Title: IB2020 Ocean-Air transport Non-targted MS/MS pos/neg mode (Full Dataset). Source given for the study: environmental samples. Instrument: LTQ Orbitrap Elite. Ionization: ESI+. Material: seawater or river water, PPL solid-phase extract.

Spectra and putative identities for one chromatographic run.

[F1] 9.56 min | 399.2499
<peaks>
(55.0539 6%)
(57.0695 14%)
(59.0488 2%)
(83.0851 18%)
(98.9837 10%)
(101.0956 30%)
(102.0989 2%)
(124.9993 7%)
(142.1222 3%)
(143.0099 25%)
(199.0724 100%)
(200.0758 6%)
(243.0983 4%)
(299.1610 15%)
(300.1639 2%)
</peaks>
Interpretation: Putatively Tri(butoxyethyl)phosphate (C18H39O7P, [M+H]+): CCCCOCCOP(=O)(OCCOCCCC)OCCOCCCC. (Organic phosphoric acids and derivatives).
Peak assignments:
299.1610 = C12H28O6P+
243.0983 = C8H20O6P+
199.0724 = C6H16O5P+
143.0099 = C2H8O5P+
124.9993 = C2H6O4P+
101.0956 = C6H13O+
98.9837 = H4O4P+
83.0851 = C6H11+
59.0488 = C3H7O+
57.0695 = C4H9+

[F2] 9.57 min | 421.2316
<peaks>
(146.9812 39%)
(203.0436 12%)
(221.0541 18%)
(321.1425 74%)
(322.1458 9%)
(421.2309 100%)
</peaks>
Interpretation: Ion C18H39NaO7P+, likely [M+Na]+ of C18H39O7P; structure open. Class: Organic phosphoric acids and derivatives. (p = 1.00).
Peak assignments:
421.2309 = C18H39NaO7P+ (precursor)
321.1425 = C12H27NaO6P+
221.0541 = C6H15NaO5P+
203.0436 = C6H13NaO4P+
146.9812 = C2H5NaO4P+
Structure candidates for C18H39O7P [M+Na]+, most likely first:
Tri(butoxyethyl)phosphate, CCCCOCCOP(=O)(OCCOCCCC)OCCOCCCC, p=0.17
not listed, p=0.83

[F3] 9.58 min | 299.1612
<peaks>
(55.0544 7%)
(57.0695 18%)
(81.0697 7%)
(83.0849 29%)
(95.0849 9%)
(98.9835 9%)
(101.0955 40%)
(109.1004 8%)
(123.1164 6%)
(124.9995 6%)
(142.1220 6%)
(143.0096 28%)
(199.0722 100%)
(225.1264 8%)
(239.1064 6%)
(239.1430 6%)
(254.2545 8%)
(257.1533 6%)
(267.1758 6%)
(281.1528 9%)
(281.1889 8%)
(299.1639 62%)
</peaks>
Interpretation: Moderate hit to Bis(2-butoxyethyl) hydrogen phosphate, CCCCOCCOP(=O)(O)OCCOCCCC; C12H27O6P as [M+H]+. The formula is firmer than the structure.
Peak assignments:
199.0722 = C6H16O5P+
143.0096 = C2H8O5P+
101.0955 = C6H13O+
98.9835 = H4O4P+
83.0849 = C6H11+
57.0695 = C4H9+
55.0544 = C4H7+

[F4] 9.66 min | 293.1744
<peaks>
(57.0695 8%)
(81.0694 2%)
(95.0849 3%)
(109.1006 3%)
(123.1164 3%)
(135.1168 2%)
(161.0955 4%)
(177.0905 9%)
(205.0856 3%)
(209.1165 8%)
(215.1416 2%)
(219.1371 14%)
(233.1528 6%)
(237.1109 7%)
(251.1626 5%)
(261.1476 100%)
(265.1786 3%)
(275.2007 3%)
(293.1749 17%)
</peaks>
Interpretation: Ion C17H25O4+, likely [M+H]+ of C17H24O4; structure open. (p = 0.83).
Peak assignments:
293.1749 = C17H25O4+ (precursor)
261.1476 = C16H21O3+ (loss of CH4O)
251.1626 = C15H23O3+ (loss of C2H2O)
237.1109 = C13H17O4+ (loss of C4H8)
233.1528 = C15H21O2+ (loss of C2H4O2)
219.1371 = C14H19O2+ (loss of C3H6O2)
209.1165 = C12H17O3+ (loss of C5H8O)
177.0905 = C11H13O2+
161.0955 = C11H13O+
57.0695 = C4H9+

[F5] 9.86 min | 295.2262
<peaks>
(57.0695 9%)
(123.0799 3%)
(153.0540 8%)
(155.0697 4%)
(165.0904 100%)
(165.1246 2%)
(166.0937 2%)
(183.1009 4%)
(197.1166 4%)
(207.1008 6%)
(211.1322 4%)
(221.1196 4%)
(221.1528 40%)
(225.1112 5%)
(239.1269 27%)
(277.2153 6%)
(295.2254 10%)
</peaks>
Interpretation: Composition C18H31O3+; not identified further. (p = 0.99).
Peak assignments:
295.2254 = C18H31O3+ (precursor)
277.2153 = C18H29O2+ (loss of H2O)
221.1528 = C14H21O2+ (loss of C4H10O)
211.1322 = C12H19O3+ (loss of C6H12)
197.1166 = C11H17O3+ (loss of C7H14)
183.1009 = C10H15O3+
165.0904 = C10H13O2+
153.0540 = C8H9O3+
57.0695 = C4H9+

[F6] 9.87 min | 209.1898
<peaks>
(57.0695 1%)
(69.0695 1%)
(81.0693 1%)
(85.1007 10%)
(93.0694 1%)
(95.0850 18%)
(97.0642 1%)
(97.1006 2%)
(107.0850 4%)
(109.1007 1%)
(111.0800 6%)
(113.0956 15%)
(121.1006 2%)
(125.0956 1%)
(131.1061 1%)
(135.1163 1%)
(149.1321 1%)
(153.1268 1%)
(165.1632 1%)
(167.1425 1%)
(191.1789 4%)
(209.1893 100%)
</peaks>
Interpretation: Composition C14H25O+; not identified further. (p = 1.00).
Peak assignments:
209.1893 = C14H25O+ (precursor)
191.1789 = C14H23+ (loss of H2O)
167.1425 = C11H19O+ (loss of C3H6)
165.1632 = C12H21+ (loss of C2H4O)
135.1163 = C10H15+ (loss of C4H10O)
125.0956 = C8H13O+ (loss of C6H12)
121.1006 = C9H13+ (loss of C5H12O)
113.0956 = C7H13O+ (loss of C7H12)
111.0800 = C7H11O+ (loss of C7H14)
109.1007 = C8H13+
107.0850 = C8H11+
97.1006 = C7H13+
97.0642 = C6H9O+
95.0850 = C7H11+
93.0694 = C7H9+
85.1007 = C6H13+
81.0693 = C6H9+
57.0695 = C4H9+

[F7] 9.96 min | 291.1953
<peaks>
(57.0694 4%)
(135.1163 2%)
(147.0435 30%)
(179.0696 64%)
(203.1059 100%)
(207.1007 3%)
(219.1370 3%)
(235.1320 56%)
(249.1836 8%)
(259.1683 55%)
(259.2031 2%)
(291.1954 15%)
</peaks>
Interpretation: Composition C18H27O3+; not identified further. Class: Cinnamic acids and derivatives. (p = 1.00).
Peak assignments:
291.1954 = C18H27O3+ (precursor)
259.1683 = C17H23O2+ (loss of CH4O)
249.1836 = C16H25O2+ (loss of C2H2O)
235.1320 = C14H19O3+ (loss of C4H8)
203.1059 = C13H15O2+ (loss of C5H12O)
179.0696 = C10H11O3+
147.0435 = C9H7O2+
57.0694 = C4H9+

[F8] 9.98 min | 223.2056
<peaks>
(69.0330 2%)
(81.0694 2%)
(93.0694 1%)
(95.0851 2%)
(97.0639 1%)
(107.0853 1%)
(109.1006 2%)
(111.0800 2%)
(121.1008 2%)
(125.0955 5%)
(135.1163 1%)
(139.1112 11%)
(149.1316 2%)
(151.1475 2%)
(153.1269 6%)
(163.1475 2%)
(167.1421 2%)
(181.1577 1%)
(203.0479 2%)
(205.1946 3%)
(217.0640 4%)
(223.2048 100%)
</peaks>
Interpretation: Ion C15H27O+, likely [M+H]+ of C15H26O; structure open. (p = 0.97).
Peak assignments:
223.2048 = C15H27O+ (precursor)
205.1946 = C15H25+ (loss of H2O)
181.1577 = C12H21O+ (loss of C3H6)
167.1421 = C11H19O+ (loss of C4H8)
163.1475 = C12H19+ (loss of C3H8O)
153.1269 = C10H17O+ (loss of C5H10)
151.1475 = C11H19+ (loss of C4H8O)
149.1316 = C11H17+ (loss of C4H10O)
139.1112 = C9H15O+ (loss of C6H12)
135.1163 = C10H15+ (loss of C5H12O)
125.0955 = C8H13O+ (loss of C7H14)
121.1008 = C9H13+
111.0800 = C7H11O+
109.1006 = C8H13+
107.0853 = C8H11+
97.0639 = C6H9O+
95.0851 = C7H11+
93.0694 = C7H9+
81.0694 = C6H9+
69.0330 = C4H5O+
